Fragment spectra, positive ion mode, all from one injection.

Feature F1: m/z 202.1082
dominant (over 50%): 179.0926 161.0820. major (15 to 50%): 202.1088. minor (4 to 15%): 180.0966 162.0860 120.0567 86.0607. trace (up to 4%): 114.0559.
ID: Ion formula C10H12N5+; adduct and structure open. Observed at 0.1 min.
Assigned peaks: 120.0567 C6H6N3+ (C4H6N2 lost); 161.0820 C8H9N4+ (C2H3N lost); 202.1088 C10H12N5+ (precursor)

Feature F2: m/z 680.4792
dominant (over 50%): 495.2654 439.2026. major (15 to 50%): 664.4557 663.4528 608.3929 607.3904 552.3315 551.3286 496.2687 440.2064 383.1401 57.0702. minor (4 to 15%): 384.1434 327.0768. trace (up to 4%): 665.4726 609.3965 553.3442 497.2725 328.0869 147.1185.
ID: Ion formula C42H67NO4P+; adduct and structure open. Observed at 0.4 min.
Assigned peaks: 57.0702 C4H9+; 383.1401 C22H24O4P+; 439.2026 C26H32O4P+; 495.2654 C30H40O4P+; 551.3286 C34H48O4P+; 607.3904 C38H56O4P+ (C4H11N lost); 608.3929 C37H55NO4P+ (C5H12 lost); 663.4528 C42H64O4P+ (NH3 lost); 664.4557 C41H63NO4P+ (CH4 lost)

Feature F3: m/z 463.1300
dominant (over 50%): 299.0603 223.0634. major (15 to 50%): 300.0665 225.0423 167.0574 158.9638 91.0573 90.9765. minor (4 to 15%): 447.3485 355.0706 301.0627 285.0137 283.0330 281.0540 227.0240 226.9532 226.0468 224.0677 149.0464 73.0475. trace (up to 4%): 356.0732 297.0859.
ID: Ion formula C23H22F3N2O3S+; adduct and structure open. Observed at 0.4 min.

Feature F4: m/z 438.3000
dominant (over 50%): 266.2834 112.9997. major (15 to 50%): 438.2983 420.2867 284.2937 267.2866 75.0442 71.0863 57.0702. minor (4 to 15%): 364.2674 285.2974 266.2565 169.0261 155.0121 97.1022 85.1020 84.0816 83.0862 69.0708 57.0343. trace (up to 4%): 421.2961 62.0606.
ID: Ion formula C21H45NO6P+; adduct and structure open. Observed at 5.2 min.
Assigned peaks: 57.0343 C3H5O+; 57.0702 C4H9+; 69.0708 C5H9+; 71.0863 C5H11+; 75.0442 C3H7O2+; 83.0862 C6H11+; 84.0816 C5H10N+; 85.1020 C6H13+; 97.1022 C7H13+; 112.9997 CH6O4P+; 169.0261 C4H10O5P+; 266.2834 C18H36N+; 284.2937 C18H38NO+; 420.2867 C21H43NO5P+ (H2O lost); 438.2983 C21H45NO6P+ (precursor)

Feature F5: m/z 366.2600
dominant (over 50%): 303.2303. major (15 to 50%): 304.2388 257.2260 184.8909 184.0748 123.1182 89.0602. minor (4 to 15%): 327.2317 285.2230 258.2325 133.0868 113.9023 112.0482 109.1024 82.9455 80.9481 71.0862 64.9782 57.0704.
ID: Likely formula C21H32O4 ([M+NH4]+, ion C21H36NO4+). Observed at 5.3 min.
Assigned peaks: 57.0704 C4H9+; 71.0862 C5H11+; 109.1024 C8H13+; 123.1182 C9H15+; 184.0748 C12H10NO+; 257.2260 C19H29+; 285.2230 C20H29O+ (CH7NO3 lost); 303.2303 C20H31O2+ (CH5NO2 lost)

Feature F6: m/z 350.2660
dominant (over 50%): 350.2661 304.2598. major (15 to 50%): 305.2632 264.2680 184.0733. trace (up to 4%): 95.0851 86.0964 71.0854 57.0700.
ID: Ion formula C19H37NNaO3+; adduct and structure open. Another ion of the same compound would help confirm this. Observed at 5.4 min.
Assigned peaks: 86.0964 C5H12N+; 304.2598 C18H35NNaO+ (CH2O2 lost); 350.2661 C19H37NNaO3+ (precursor)

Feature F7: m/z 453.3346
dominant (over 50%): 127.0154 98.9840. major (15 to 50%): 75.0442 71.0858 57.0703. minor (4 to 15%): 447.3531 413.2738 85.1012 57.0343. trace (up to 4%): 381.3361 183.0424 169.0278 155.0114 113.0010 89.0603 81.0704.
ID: Likely formula C23H49O6P ([M+H]+, ion C23H50O6P+). Observed at 5.4 min.
Structure candidates for C23H49O6P [M+H]+, most likely first: 14% CCCCCCCCCCCCCCCCCCOCC(O)COP(=O)(O)OCC (in silico); 4% 2,3-dihydroxypropyl icosyl hydrogen phosphate, CCCCCCCCCCCCCCCCCCCCOP(=O)(O)OCC(O)CO; 82% something else
Assigned peaks: 57.0343 C3H5O+; 57.0703 C4H9+; 71.0858 C5H11+; 75.0442 C3H7O2+; 85.1012 C6H13+; 98.9840 H4O4P+; 127.0154 C2H8O4P+

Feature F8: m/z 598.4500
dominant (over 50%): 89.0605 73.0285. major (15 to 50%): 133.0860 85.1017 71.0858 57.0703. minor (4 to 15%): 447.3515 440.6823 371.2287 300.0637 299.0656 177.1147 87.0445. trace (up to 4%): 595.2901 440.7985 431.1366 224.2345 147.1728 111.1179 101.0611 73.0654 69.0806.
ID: Likely formula C30H60O10 ([M+NH4]+, ion C30H64NO10+). Likely class: Carboxylic acids and derivatives. Observed at 5.6 min.
Structure candidates for C30H60O10 [M+NH4]+, most likely first: 18% CCCCCCCCCCCCCOCCOCCOCCOCCOCCOCCOCCOCCOC=O (in silico); 4% CCCCCCCCCCCCCOCCOCCOCCOCCOCCOCCOCCOCCC(=O)O; 78% something else
Assigned peaks: 57.0703 C4H9+; 71.0858 C5H11+; 73.0285 C3H5O2+; 85.1017 C6H13+; 87.0445 C4H7O2+; 89.0605 C4H9O2+; 133.0860 C6H13O3+; 371.2287 C16H35O9+

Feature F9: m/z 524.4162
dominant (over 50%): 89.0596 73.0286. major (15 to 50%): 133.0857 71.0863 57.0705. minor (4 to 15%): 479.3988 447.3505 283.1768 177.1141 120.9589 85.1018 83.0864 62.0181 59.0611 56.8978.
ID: Likely formula C27H54O8 ([M+NH4]+, ion C27H58NO8+). Observed at 5.7 min.
Structure candidates for C27H54O8 [M+NH4]+, most likely first: 14% CCCCCCCCCCCCCCOCCOCCOCCOCCOCCOCCOC=O (in silico); 86% something else
Assigned peaks: 57.0705 C4H9+; 71.0863 C5H11+; 73.0286 C3H5O2+; 83.0864 C6H11+; 85.1018 C6H13+; 283.1768 C12H27O7+; 479.3988 C26H55O7+ (CH3NO lost)

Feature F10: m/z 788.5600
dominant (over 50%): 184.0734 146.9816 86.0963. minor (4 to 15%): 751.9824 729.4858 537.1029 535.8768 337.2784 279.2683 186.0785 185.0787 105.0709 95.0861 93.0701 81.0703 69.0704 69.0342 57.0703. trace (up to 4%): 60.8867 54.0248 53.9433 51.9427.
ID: Ion formula C44H80NNaO7P+; adduct and structure open. Observed at 5.8 min.
Assigned peaks: 57.0703 C4H9+; 69.0342 C4H5O+; 69.0704 C5H9+; 81.0703 C6H9+; 86.0963 C5H12N+; 93.0701 C7H9+; 95.0861 C7H11+; 105.0709 C8H9+; 146.9816 C2H5NaO4P+; 729.4858 C41H71NaO7P+ (C3H9N lost)

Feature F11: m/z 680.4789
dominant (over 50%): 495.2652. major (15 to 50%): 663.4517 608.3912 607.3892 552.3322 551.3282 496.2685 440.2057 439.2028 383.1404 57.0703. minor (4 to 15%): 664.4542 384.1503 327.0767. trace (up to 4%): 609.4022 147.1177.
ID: Ion formula C42H67NO4P+; adduct and structure open. Observed at 7.0 min.
Assigned peaks: 57.0703 C4H9+; 383.1404 C22H24O4P+; 439.2028 C26H32O4P+; 495.2652 C30H40O4P+; 551.3282 C34H48O4P+; 607.3892 C38H56O4P+ (C4H11N lost); 608.3912 C37H55NO4P+ (C5H12 lost); 663.4517 C42H64O4P+ (NH3 lost); 664.4542 C41H63NO4P+ (CH4 lost)

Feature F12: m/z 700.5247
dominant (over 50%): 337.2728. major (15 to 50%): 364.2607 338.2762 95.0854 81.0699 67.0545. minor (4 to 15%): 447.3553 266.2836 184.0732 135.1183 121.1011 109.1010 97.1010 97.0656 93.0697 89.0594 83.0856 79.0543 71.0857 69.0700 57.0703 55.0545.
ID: Ion formula C39H75NO7P+; adduct and structure open. Observed at 7.7 min.
Assigned peaks: 55.0545 C4H7+; 57.0703 C4H9+; 67.0545 C5H7+; 69.0700 C5H9+; 71.0857 C5H11+; 79.0543 C6H7+; 81.0699 C6H9+; 83.0856 C6H11+; 93.0697 C7H9+; 95.0854 C7H11+; 97.0656 C6H9O+; 97.1010 C7H13+; 109.1010 C8H13+; 121.1011 C9H13+; 135.1183 C10H15+; 184.0732 C5H15NO4P+; 266.2836 C18H36N+; 337.2728 C21H37O3+

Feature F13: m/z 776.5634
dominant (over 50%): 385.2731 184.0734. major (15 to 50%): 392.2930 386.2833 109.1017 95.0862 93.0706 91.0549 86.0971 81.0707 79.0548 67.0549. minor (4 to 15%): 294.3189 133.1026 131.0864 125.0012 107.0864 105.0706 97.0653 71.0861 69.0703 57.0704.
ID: Ion formula C45H79NO7P+; adduct and structure open. Observed at 7.7 min.
Assigned peaks: 57.0704 C4H9+; 67.0549 C5H7+; 69.0703 C5H9+; 71.0861 C5H11+; 79.0548 C6H7+; 81.0707 C6H9+; 86.0971 C5H12N+; 91.0549 C7H7+; 93.0706 C7H9+; 95.0862 C7H11+; 97.0653 C6H9O+; 105.0706 C8H9+; 107.0864 C8H11+; 109.1017 C8H13+; 125.0012 C2H6O4P+; 131.0864 C10H11+; 133.1026 C10H13+; 184.0734 C5H15NO4P+; 294.3189 C20H40N+

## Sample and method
Instrument: Q Exactive
Preparation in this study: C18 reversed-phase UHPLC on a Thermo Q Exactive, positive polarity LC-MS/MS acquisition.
Run details: method: C18 RP-UHPLC, positive mode, Q Exactive; run type: pooled QC
Data set: ONR HumanStudy
Repository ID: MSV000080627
